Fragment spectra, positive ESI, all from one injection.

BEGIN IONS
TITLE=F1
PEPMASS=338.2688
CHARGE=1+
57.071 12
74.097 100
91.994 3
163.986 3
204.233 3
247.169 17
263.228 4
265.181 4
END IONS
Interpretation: Composition C20H36NO3+; not identified further. Elutes at 8.9 min.
Assigned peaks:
m/z 57.071 C4H9+
m/z 74.097 C4H12N+

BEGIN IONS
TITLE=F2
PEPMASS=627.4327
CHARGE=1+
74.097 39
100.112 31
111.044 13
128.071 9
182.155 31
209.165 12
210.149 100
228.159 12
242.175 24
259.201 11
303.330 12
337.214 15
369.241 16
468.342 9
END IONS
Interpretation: Ion C32H59N4O8+, likely [M+H]+ of C32H58N4O8; structure open. Elutes at 6.2 min.
Assigned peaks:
m/z 74.097 C4H12N+
m/z 100.112 C6H14N+
m/z 111.044 C6H7O2+
m/z 128.071 C6H10NO2+
m/z 182.155 C11H20NO+
m/z 209.165 C12H21N2O+
m/z 210.149 C12H20NO2+
m/z 228.159 C12H22NO3+
m/z 242.175 C13H24NO3+
m/z 259.201 C13H27N2O3+
m/z 337.214 C18H29N2O4+

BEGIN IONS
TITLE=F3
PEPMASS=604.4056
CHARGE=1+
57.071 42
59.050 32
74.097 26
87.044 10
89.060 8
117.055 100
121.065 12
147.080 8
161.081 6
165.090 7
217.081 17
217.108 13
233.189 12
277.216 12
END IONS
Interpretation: Composition C31H58NO10+; not identified further. Elutes at 10.3 min.
Assigned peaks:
m/z 57.071 C4H9+
m/z 59.050 C3H7O+
m/z 87.044 C4H7O2+
m/z 89.060 C4H9O2+
m/z 117.055 C5H9O3+
m/z 121.065 C8H9O+
m/z 147.080 C10H11O+
m/z 161.081 C7H13O4+
m/z 217.108 C10H17O5+

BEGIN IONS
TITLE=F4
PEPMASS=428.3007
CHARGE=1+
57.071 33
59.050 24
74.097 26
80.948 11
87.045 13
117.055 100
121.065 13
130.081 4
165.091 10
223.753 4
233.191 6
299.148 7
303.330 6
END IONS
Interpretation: Composition C23H42NO6+; not identified further. Elutes at 10.5 min.
Assigned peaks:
m/z 57.071 C4H9+
m/z 59.050 C3H7O+
m/z 87.045 C4H7O2+
m/z 117.055 C5H9O3+
m/z 121.065 C8H9O+
m/z 165.091 C10H13O2+
m/z 233.191 C16H25O+

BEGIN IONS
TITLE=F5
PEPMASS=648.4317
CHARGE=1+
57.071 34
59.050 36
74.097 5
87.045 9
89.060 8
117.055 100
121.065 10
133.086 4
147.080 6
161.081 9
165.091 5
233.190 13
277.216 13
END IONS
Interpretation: Ion C33H62NO11+, likely [M+NH4]+ of C33H58O11; structure open. Elutes at 10.3 min.
Assigned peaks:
m/z 57.071 C4H9+
m/z 59.050 C3H7O+
m/z 87.045 C4H7O2+
m/z 89.060 C4H9O2+
m/z 117.055 C5H9O3+
m/z 121.065 C8H9O+
m/z 147.080 C10H11O+
m/z 161.081 C7H13O4+
m/z 165.091 C10H13O2+
m/z 233.190 C16H25O+
m/z 277.216 C18H29O2+
Structure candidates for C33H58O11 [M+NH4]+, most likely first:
COC(=O)COCCOCCOCCOCCOCCOCCOCCOCCOc1ccc(C(C)(C)CC(C)(C)C)cc1 (in silico) 0.19
CCCCCCCCc1ccc(OCCOCCOCCOCCOCCOCCOCCOCCOCC(=O)OC)cc1 0.04
something else 0.77

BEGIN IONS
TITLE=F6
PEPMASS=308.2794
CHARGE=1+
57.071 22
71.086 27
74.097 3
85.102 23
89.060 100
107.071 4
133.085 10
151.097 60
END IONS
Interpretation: Ion C16H38NO4+, likely [M+NH4]+ of C16H34O4; structure open. Elutes at 9.9 min.
Assigned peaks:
m/z 57.071 C4H9+
m/z 71.086 C5H11+
m/z 85.102 C6H13+
m/z 107.071 C4H11O3+
m/z 151.097 C6H15O4+
Structure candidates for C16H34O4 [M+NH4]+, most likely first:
2-[2-(2-decoxyethoxy)ethoxy]ethanol, CCCCCCCCCCOCCOCCOCCO 0.49
2-[2-[2-(8-methylnonoxy)ethoxy]ethoxy]ethanol, CC(C)CCCCCCCOCCOCCOCCO 0.14
2-[2-[2-(3-methylnonoxy)ethoxy]ethoxy]ethanol, CCCCCCC(C)CCOCCOCCOCCO 0.06
2-[2-[2-(7-methylnonoxy)ethoxy]ethoxy]ethanol, CCC(C)CCCCCCOCCOCCOCCO 0.04
something else 0.27

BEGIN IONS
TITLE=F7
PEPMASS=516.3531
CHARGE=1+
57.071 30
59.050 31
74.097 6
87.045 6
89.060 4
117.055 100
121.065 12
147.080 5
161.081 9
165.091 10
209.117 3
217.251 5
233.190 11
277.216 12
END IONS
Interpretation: Ion C27H50NO8+, likely [M+NH4]+ of C27H46O8; structure open. Likely class: Benzene and substituted derivatives. Elutes at 10.4 min.
Assigned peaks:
m/z 57.071 C4H9+
m/z 59.050 C3H7O+
m/z 87.045 C4H7O2+
m/z 117.055 C5H9O3+
m/z 121.065 C8H9O+
m/z 147.080 C10H11O+
m/z 161.081 C7H13O4+
m/z 165.091 C10H13O2+
m/z 233.190 C16H25O+
m/z 277.216 C18H29O2+
Structure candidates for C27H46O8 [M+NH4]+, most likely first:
COC(=O)COCCOCCOCCOCCOCCOc1ccc(C(C)(C)CC(C)(C)C)cc1 (in silico) 0.23
something else 0.77

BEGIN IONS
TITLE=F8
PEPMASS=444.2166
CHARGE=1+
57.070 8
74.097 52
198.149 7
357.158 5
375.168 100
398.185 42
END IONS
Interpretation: Unassigned. Elutes at 9.9 min.

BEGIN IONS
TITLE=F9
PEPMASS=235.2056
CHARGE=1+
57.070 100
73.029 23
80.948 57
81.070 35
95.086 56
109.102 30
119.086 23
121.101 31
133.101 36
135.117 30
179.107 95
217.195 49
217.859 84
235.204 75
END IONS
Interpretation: Composition C16H27O+; not identified further. Elutes at 10.4 min.
Assigned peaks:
m/z 57.070 C4H9+
m/z 81.070 C6H9+
m/z 95.086 C7H11+
m/z 109.102 C8H13+
m/z 119.086 C9H11+
m/z 121.101 C9H13+
m/z 133.101 C10H13+
m/z 135.117 C10H15+
m/z 217.195 C16H25+ loss of H2O
m/z 235.204 C16H27O+ precursor

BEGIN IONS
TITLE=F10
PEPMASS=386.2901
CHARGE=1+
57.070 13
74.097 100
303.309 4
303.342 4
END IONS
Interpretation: Composition C21H40NO5+; not identified further. Elutes at 8.1 min.
Assigned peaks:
m/z 57.070 C4H9+
m/z 74.097 C4H12N+

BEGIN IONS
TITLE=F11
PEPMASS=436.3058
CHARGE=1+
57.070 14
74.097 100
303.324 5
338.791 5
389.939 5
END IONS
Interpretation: Composition C25H42NO5+; not identified further. Another ion of the same compound would help confirm this. Elutes at 9.7 min.
Assigned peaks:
m/z 57.070 C4H9+

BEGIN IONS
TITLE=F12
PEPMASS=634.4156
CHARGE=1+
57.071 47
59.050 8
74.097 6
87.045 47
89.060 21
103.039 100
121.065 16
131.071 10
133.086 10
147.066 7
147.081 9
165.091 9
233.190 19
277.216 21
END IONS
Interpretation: Ion C32H60NO11+, likely [M+NH4]+ of C32H56O11; structure open. Elutes at 10.0 min.
Assigned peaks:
m/z 57.071 C4H9+
m/z 59.050 C3H7O+
m/z 87.045 C4H7O2+
m/z 89.060 C4H9O2+
m/z 103.039 C4H7O3+
m/z 121.065 C8H9O+
m/z 131.071 C6H11O3+
m/z 133.086 C6H13O3+
m/z 147.066 C6H11O4+
m/z 147.081 C10H11O+
m/z 165.091 C10H13O2+
m/z 233.190 C16H25O+
m/z 277.216 C18H29O2+
Structure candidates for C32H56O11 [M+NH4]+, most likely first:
CC(C)(C)CC(C)(C)c1ccc(OCCOCCOCCOCCOCCOCCOCCOCCOCC(=O)O)cc1 (in silico) 0.09
CCCCCCCCc1ccccc1OCCOCCOCCOCCOCCOCCOCCOCCOCC(=O)O 0.06
CCCCCCCCc1ccc(OCCOCCOCCOCCOCCOCCOCCOCCOCC(=O)O)cc1 0.03
something else 0.82

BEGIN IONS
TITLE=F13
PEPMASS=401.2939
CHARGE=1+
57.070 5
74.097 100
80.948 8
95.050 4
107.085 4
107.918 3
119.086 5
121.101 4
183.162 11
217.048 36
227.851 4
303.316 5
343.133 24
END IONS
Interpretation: Unknown. Elutes at 9.2 min.

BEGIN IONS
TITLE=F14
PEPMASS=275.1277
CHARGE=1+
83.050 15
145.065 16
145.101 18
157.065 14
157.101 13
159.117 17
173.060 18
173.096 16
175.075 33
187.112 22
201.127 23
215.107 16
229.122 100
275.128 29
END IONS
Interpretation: Composition C16H19O4+; not identified further. Elutes at 6.2 min.
Assigned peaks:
m/z 83.050 C5H7O+
m/z 145.065 C10H9O+
m/z 145.101 C11H13+
m/z 157.065 C11H9O+
m/z 157.101 C12H13+
m/z 159.117 C12H15+
m/z 173.060 C11H9O2+
m/z 173.096 C12H13O+
m/z 175.075 C11H11O2+
m/z 187.112 C13H15O+ loss of C3H4O3
m/z 201.127 C14H17O+ loss of C2H2O3
m/z 215.107 C14H15O2+ loss of C2H4O2
m/z 229.122 C15H17O2+ loss of CH2O2
m/z 275.128 C16H19O4+ precursor

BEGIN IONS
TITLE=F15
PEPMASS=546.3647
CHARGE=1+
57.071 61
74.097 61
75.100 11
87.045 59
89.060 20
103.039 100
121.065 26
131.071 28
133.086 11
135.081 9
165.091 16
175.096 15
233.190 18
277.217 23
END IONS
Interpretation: Composition C28H52NO9+; not identified further. Elutes at 10.0 min.
Assigned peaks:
m/z 57.071 C4H9+
m/z 87.045 C4H7O2+
m/z 89.060 C4H9O2+
m/z 103.039 C4H7O3+
m/z 121.065 C8H9O+
m/z 131.071 C6H11O3+
m/z 133.086 C6H13O3+
m/z 135.081 C9H11O+
m/z 165.091 C10H13O2+
m/z 175.096 C8H15O4+
m/z 233.190 C16H25O+
m/z 277.217 C18H29O2+

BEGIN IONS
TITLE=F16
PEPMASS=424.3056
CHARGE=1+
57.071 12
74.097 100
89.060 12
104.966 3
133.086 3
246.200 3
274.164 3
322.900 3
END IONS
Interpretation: Composition C24H42NO5+; not identified further. Elutes at 9.5 min.
Assigned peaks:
m/z 57.071 C4H9+
m/z 74.097 C4H12N+

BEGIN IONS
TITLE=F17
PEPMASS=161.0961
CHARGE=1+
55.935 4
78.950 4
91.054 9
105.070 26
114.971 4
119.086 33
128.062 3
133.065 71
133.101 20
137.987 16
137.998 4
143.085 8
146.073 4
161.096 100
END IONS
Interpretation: Composition C11H13O+; not identified further. Elutes at 7.1 min.
Assigned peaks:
m/z 91.054 C7H7+ loss of C4H6O
m/z 105.070 C8H9+ loss of C3H4O
m/z 119.086 C9H11+ loss of C2H2O
m/z 133.065 C9H9O+ loss of C2H4
m/z 133.101 C10H13+ loss of CO
m/z 143.085 C11H11+ loss of H2O
m/z 161.096 C11H13O+ precursor

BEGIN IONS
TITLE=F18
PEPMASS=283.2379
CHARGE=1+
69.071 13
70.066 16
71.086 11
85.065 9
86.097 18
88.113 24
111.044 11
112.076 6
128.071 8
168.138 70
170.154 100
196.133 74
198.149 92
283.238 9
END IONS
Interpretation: Composition C16H31N2O2+; not identified further. Elutes at 6.9 min.
Assigned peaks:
m/z 69.071 C5H9+
m/z 70.066 C4H8N+
m/z 71.086 C5H11+
m/z 85.065 C5H9O+
m/z 86.097 C5H12N+
m/z 88.113 C5H14N+
m/z 111.044 C6H7O2+
m/z 112.076 C6H10NO+
m/z 128.071 C6H10NO2+
m/z 168.138 C10H18NO+
m/z 170.154 C10H20NO+
m/z 196.133 C11H18NO2+ loss of C5H13N
m/z 198.149 C11H20NO2+ loss of C5H11N
m/z 283.238 C16H31N2O2+ precursor

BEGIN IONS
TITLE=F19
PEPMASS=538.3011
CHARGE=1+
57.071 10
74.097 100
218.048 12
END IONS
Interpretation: Not annotated. Elutes at 7.7 min.

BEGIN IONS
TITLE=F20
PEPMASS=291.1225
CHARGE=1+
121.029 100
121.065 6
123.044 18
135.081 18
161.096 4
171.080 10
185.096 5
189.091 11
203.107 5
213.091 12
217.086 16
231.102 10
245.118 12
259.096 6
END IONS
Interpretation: Ion C16H19O5+, likely [M+H]+ of C16H18O5; structure open. Elutes at 6.2 min.
Assigned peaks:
m/z 121.029 C7H5O2+
m/z 121.065 C8H9O+
m/z 123.044 C7H7O2+
m/z 135.081 C9H11O+
m/z 161.096 C11H13O+
m/z 171.080 C12H11O+
m/z 185.096 C13H13O+
m/z 189.091 C12H13O2+
m/z 203.107 C13H15O2+ loss of C3H4O3
m/z 213.091 C14H13O2+ loss of C2H6O3
m/z 217.086 C13H13O3+ loss of C3H6O2
m/z 231.102 C14H15O3+ loss of C2H4O2
m/z 245.118 C15H17O3+ loss of CH2O2

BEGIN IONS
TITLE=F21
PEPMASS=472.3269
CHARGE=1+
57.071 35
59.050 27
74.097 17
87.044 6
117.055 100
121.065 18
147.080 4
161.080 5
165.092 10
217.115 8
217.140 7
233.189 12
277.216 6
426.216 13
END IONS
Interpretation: Ion C25H46NO7+, likely [M+NH4]+ of C25H42O7; structure open. Elutes at 10.4 min.
Assigned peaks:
m/z 57.071 C4H9+
m/z 59.050 C3H7O+
m/z 87.044 C4H7O2+
m/z 117.055 C5H9O3+
m/z 121.065 C8H9O+
m/z 147.080 C10H11O+
m/z 161.080 C7H13O4+
m/z 165.092 C10H13O2+
m/z 277.216 C18H29O2+
Structure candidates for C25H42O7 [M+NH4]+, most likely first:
COC(=O)COCCOCCOCCOCCOc1ccc(C(C)(C)CC(C)(C)C)cc1 (in silico) 0.21
CCCCCCCCc1ccc(OCCOCCOCCOCCOCC(=O)OC)cc1 0.04
something else 0.75

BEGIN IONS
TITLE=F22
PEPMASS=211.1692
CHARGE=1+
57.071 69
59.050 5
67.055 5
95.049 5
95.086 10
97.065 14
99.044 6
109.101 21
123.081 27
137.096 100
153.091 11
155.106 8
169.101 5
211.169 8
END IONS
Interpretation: Ion C13H23O2+, likely [M+H]+ of C13H22O2; structure open. Elutes at 7.7 min.
Assigned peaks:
m/z 57.071 C4H9+
m/z 59.050 C3H7O+
m/z 67.055 C5H7+
m/z 95.049 C6H7O+
m/z 95.086 C7H11+
m/z 97.065 C6H9O+
m/z 99.044 C5H7O2+
m/z 109.101 C8H13+
m/z 123.081 C8H11O+ loss of C5H12O
m/z 137.096 C9H13O+ loss of C4H10O
m/z 153.091 C9H13O2+ loss of C4H10
m/z 155.106 C9H15O2+ loss of C4H8
m/z 211.169 C13H23O2+ precursor

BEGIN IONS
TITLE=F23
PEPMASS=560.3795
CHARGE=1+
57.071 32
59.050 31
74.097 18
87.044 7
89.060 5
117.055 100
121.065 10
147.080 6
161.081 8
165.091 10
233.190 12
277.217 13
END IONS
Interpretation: Ion C29H54NO9+, likely [M+NH4]+ of C29H50O9; structure open. Elutes at 10.4 min.
Assigned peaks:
m/z 57.071 C4H9+
m/z 59.050 C3H7O+
m/z 87.044 C4H7O2+
m/z 89.060 C4H9O2+
m/z 117.055 C5H9O3+
m/z 121.065 C8H9O+
m/z 147.080 C10H11O+
m/z 161.081 C7H13O4+
m/z 165.091 C10H13O2+
m/z 233.190 C16H25O+
m/z 277.217 C18H29O2+
Structure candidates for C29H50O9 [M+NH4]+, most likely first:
COC(=O)COCCOCCOCCOCCOCCOCCOc1ccc(C(C)(C)CC(C)(C)C)cc1 (in silico) 0.22
CCCCCCCCc1ccc(OCCOCCOCCOCCOCCOCCOCC(=O)OC)cc1 0.05
something else 0.73

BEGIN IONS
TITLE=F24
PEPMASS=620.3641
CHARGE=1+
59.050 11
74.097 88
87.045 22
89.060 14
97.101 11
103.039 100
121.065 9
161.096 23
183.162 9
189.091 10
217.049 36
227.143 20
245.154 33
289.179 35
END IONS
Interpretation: Composition C30H54NO12+; not identified further. Likely class: Benzene and substituted derivatives. Elutes at 7.9 min.
Assigned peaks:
m/z 59.050 C3H7O+
m/z 87.045 C4H7O2+
m/z 89.060 C4H9O2+
m/z 97.101 C7H13+
m/z 103.039 C4H7O3+
m/z 121.065 C8H9O+
m/z 161.096 C11H13O+
m/z 189.091 C12H13O2+
m/z 227.143 C16H19O+
m/z 245.154 C16H21O2+

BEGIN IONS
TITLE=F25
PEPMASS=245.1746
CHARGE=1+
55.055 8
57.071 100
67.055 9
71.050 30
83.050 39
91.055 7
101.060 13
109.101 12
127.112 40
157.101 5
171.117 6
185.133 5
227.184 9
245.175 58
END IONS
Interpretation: Composition C13H25O4+; not identified further. Likely class: Fatty Acyls. Elutes at 6.8 min.
Assigned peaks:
m/z 55.055 C4H7+
m/z 57.071 C4H9+
m/z 67.055 C5H7+
m/z 71.050 C4H7O+
m/z 83.050 C5H7O+
m/z 91.055 C7H7+
m/z 101.060 C5H9O2+
m/z 109.101 C8H13+
m/z 127.112 C8H15O+
m/z 157.101 C12H13+ loss of CH12O4
m/z 245.175 C13H25O4+ precursor

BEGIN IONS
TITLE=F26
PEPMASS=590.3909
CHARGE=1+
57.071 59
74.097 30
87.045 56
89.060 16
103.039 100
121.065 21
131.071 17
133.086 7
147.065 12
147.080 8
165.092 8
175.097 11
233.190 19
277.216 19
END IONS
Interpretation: Composition C30H56NO10+; not identified further. Likely class: Benzene and substituted derivatives. Elutes at 10.0 min.
Assigned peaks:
m/z 57.071 C4H9+
m/z 87.045 C4H7O2+
m/z 89.060 C4H9O2+
m/z 103.039 C4H7O3+
m/z 121.065 C8H9O+
m/z 131.071 C6H11O3+
m/z 133.086 C6H13O3+
m/z 147.065 C6H11O4+
m/z 147.080 C10H11O+
m/z 165.092 C10H13O2+
m/z 175.097 C8H15O4+
m/z 233.190 C16H25O+
m/z 277.216 C18H29O2+

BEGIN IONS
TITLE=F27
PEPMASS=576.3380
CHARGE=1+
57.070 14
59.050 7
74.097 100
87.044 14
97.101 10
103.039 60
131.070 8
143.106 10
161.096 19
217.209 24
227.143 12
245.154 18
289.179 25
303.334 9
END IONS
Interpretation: Composition C28H50NO11+; not identified further. Elutes at 7.8 min.
Assigned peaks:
m/z 57.070 C4H9+
m/z 59.050 C3H7O+
m/z 87.044 C4H7O2+
m/z 97.101 C7H13+
m/z 103.039 C4H7O3+
m/z 131.070 C6H11O3+
m/z 143.106 C8H15O2+
m/z 161.096 C11H13O+
m/z 227.143 C16H19O+
m/z 245.154 C16H21O2+

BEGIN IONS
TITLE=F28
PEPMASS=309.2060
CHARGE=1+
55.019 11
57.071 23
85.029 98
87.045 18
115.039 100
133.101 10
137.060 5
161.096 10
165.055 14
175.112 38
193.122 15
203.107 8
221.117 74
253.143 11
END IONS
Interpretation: Ion C18H29O4+, likely [M+H]+ of C18H28O4; structure open. Elutes at 10.0 min.
Assigned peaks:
m/z 55.019 C3H3O+
m/z 57.071 C4H9+
m/z 85.029 C4H5O2+
m/z 87.045 C4H7O2+
m/z 115.039 C5H7O3+
m/z 133.101 C10H13+
m/z 137.060 C8H9O2+
m/z 161.096 C11H13O+
m/z 165.055 C9H9O3+
m/z 175.112 C12H15O+
m/z 193.122 C12H17O2+
m/z 221.117 C13H17O3+ loss of C5H12O

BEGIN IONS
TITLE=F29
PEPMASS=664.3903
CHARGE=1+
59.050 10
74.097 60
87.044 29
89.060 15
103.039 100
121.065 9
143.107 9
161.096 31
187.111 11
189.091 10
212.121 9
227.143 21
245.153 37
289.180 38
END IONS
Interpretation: Composition C32H58NO13+; not identified further. Elutes at 7.9 min.
Assigned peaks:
m/z 59.050 C3H7O+
m/z 87.044 C4H7O2+
m/z 89.060 C4H9O2+
m/z 103.039 C4H7O3+
m/z 121.065 C8H9O+
m/z 143.107 C8H15O2+
m/z 161.096 C11H13O+
m/z 187.111 C13H15O+
m/z 189.091 C12H13O2+
m/z 227.143 C16H19O+
m/z 245.153 C16H21O2+
m/z 289.180 C18H25O3+

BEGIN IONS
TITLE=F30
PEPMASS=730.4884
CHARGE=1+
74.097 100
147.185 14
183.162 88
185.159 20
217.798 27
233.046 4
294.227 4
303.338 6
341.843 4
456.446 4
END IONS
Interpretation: Not annotated. Elutes at 7.9 min.

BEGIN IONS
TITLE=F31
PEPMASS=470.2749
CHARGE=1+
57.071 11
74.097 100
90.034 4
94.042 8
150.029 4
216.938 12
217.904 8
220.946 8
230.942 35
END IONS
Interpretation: Not annotated. Elutes at 6.5 min.

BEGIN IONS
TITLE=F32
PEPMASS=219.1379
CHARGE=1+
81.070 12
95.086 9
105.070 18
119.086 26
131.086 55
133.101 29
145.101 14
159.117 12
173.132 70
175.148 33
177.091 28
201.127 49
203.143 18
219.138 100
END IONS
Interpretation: Level 3: related to the [M+H-H2O]+ ion of parthenolide, C=C1C(=O)OC2C1CCC(C)=CCCC1(C)OC21, with -C (-12.0000 Da). (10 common, 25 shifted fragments) That gives C14H19O2+. The link is tentative. Elutes at 9.3 min.
Assigned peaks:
m/z 81.070 C6H9+
m/z 95.086 C7H11+
m/z 105.070 C8H9+
m/z 119.086 C9H11+
m/z 131.086 C10H11+ loss of C4H8O2
m/z 133.101 C10H13+ loss of C4H6O2
m/z 145.101 C11H13+ loss of C3H6O2
m/z 159.117 C12H15+ loss of C2H4O2
m/z 173.132 C13H17+ loss of CH2O2
m/z 175.148 C13H19+ loss of CO2
m/z 177.091 C11H13O2+ loss of C3H6
m/z 201.127 C14H17O+ loss of H2O
m/z 219.138 C14H19O2+ precursor

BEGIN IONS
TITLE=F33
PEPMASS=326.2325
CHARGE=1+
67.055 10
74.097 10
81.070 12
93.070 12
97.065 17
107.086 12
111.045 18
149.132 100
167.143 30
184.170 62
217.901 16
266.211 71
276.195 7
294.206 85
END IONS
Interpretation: Composition C18H32NO4+; not identified further. Elutes at 7.5 min.
Assigned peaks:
m/z 67.055 C5H7+
m/z 74.097 C4H12N+
m/z 81.070 C6H9+
m/z 93.070 C7H9+
m/z 97.065 C6H9O+
m/z 107.086 C8H11+
m/z 111.045 C6H7O2+
m/z 149.132 C11H17+
m/z 167.143 C11H19O+
m/z 184.170 C11H22NO+
m/z 266.211 C16H28NO2+ loss of C2H4O2

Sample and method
Source given for the study: environmental samples
Instrument: Q Exactive
Setting: shipboard incubation experiment
Material: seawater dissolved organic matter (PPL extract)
Method: LC-MS/MS positive mode, Q Exactive
Data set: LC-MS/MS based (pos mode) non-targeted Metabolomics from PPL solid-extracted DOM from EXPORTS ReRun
Tags: dom, EXPORTS, Marine Metabolomics
MassIVE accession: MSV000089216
